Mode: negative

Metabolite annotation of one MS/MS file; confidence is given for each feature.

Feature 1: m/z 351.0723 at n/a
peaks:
  - [125.024, 17]
  - [137.025, 15, "C7H5O3-"]
  - [139.040, 7, "C7H7O3-"]
  - [159.045, 2]
  - [161.024, 4, "C9H5O3-"]
  - [164.012, 6]
  - [165.019, 14, "C8H5O4-"]
  - [167.035, 14, "C8H7O4-"]
  - [175.039, 4]
  - [177.020, 4]
  - [177.056, 4, "C10H9O3-"]
  - [179.035, 14, "C9H7O4-"]
  - [191.071, 3]
  - [201.056, 3]
  - [203.034, 3]
  - [204.044, 4]
  - [219.066, 18, "C12H11O4-"]
  - [221.046, 8, "C11H9O5-"]
  - [261.078, 4]
  - [303.049, 3]
  - [305.067, 100, "C15H13O7- (loss of CH2O2)"]
  - [341.045, 4]
What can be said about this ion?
Ion formula C16H15O9-; adduct and structure open. Confidence 1.00.

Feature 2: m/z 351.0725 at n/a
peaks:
  - [125.025, 11]
  - [137.025, 8, "C7H5O3-"]
  - [139.041, 4, "C7H7O3-"]
  - [161.024, 2]
  - [164.013, 3]
  - [165.019, 9, "C8H5O4-"]
  - [167.035, 7, "C8H7O4-"]
  - [175.038, 4]
  - [177.055, 3]
  - [179.035, 11, "C9H7O4-"]
  - [203.034, 5, "C11H7O4-"]
  - [204.042, 3]
  - [219.067, 12, "C12H11O4-"]
  - [221.046, 6, "C11H9O5-"]
  - [261.077, 4, "C14H13O5- (loss of C2H2O4)"]
  - [305.067, 100, "C15H13O7- (loss of CH2O2)"]
  - [305.116, 2]
Which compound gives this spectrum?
Ion formula C16H15O9-; adduct and structure open. Confidence 1.00.

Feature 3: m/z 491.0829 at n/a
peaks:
  - [125.025, 12]
  - [161.025, 2]
  - [169.014, 100, "C7H5O5-"]
  - [170.018, 5]
  - [305.068, 7, "C15H13O7-"]
  - [331.047, 2]
  - [457.078, 63]
Identity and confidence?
Likely formula C22H20O13 ([M-H]-, ion C22H19O13-). Confidence 0.93.

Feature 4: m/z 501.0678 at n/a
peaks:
  - [125.025, 10]
  - [161.025, 3]
  - [169.015, 100, "C7H5O5-"]
  - [169.050, 6, "C8H9O4-"]
  - [170.018, 6]
  - [269.046, 2]
  - [287.057, 2]
  - [305.067, 10, "C15H13O7-"]
  - [331.047, 2]
  - [455.064, 2]
  - [457.078, 68, "C22H17O11- (loss of CO2)"]
Which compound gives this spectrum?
Best ion formula, uncertain: C23H17O13-. Confidence 0.73.

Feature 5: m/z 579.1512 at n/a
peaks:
  - [134.867, 34]
  - [287.059, 31]
  - [289.072, 100, "C15H13O6-"]
  - [305.067, 46, "C15H13O7-"]
Identity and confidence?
Ion formula C30H27O12-; adduct and structure open. Confidence 0.97.

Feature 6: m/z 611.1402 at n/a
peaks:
  - [125.025, 15]
  - [137.025, 13, "C7H5O3-"]
  - [139.041, 7, "C7H7O3-"]
  - [161.026, 5]
  - [164.012, 5]
  - [165.020, 15, "C8H5O4-"]
  - [167.035, 10, "C8H7O4-"]
  - [175.040, 7, "C10H7O3-"]
  - [177.055, 6, "C10H9O3-"]
  - [179.036, 16]
  - [203.036, 6]
  - [204.041, 3]
  - [219.068, 14, "C12H11O4-"]
  - [221.046, 8, "C11H9O5-"]
  - [261.078, 5, "C14H13O5-"]
  - [303.054, 2]
  - [305.067, 100, "C15H13O7-"]
  - [341.043, 5]
  - [358.989, 7, "C12H7O13-"]
  - [497.066, 3]
  - [526.023, 5]
  - [611.147, 9, "C30H27O14- precursor"]
What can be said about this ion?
Ion formula C30H27O14-; adduct and structure open. Confidence 1.00.

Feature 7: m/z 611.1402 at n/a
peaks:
  - [125.025, 11]
  - [137.025, 8, "C7H5O3-"]
  - [139.041, 4, "C7H7O3-"]
  - [161.024, 2]
  - [164.013, 3]
  - [165.019, 9, "C8H5O4-"]
  - [167.035, 7, "C8H7O4-"]
  - [175.038, 4]
  - [177.055, 3]
  - [179.035, 11, "C9H7O4-"]
  - [203.034, 5, "C11H7O4-"]
  - [204.042, 3]
  - [219.067, 12, "C12H11O4-"]
  - [221.046, 6, "C11H9O5-"]
  - [261.077, 4, "C14H13O5-"]
  - [305.067, 100, "C15H13O7-"]
  - [305.116, 2]
  - [358.988, 2]
  - [526.018, 2]
  - [611.140, 12, "C30H27O14- precursor"]
Annotation?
Ion formula C30H27O14-; adduct and structure open. Confidence 1.00.

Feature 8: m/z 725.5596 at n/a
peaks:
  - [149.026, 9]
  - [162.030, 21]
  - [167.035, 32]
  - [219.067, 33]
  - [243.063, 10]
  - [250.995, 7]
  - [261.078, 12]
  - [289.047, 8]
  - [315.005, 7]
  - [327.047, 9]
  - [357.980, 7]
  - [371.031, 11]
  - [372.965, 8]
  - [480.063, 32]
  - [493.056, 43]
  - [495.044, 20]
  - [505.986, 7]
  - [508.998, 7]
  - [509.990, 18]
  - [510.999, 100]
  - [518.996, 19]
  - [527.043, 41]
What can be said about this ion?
No confident match or formula.

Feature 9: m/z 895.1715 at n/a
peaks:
  - [134.867, 2]
  - [137.023, 4]
  - [149.019, 2]
  - [169.015, 8, "C7H5O5-"]
  - [215.072, 5, "C13H11O3-"]
  - [257.081, 3]
  - [271.064, 10]
  - [283.062, 19, "C16H11O5-"]
  - [289.071, 58, "C15H13O6-"]
  - [301.073, 84, "C16H13O6-"]
  - [421.094, 3]
  - [439.104, 4, "C23H19O9-"]
  - [441.084, 30, "C22H17O10-"]
  - [453.084, 39, "C23H17O10-"]
  - [573.138, 7, "C38H21O6-"]
  - [591.123, 21]
  - [725.150, 12, "C38H29O15-"]
  - [743.162, 37, "C38H31O16-"]
  - [747.136, 2]
  - [895.172, 100, "C45H35O20- precursor"]
What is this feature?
Ion formula C45H35O20-; adduct and structure open. Likely class: Flavonoids. Confidence 0.98.

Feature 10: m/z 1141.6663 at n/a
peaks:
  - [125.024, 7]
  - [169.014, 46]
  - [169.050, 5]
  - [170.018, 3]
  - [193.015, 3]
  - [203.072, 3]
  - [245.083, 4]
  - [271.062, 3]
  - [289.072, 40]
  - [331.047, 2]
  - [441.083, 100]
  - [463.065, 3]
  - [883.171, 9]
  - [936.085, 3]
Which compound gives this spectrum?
Unassigned.
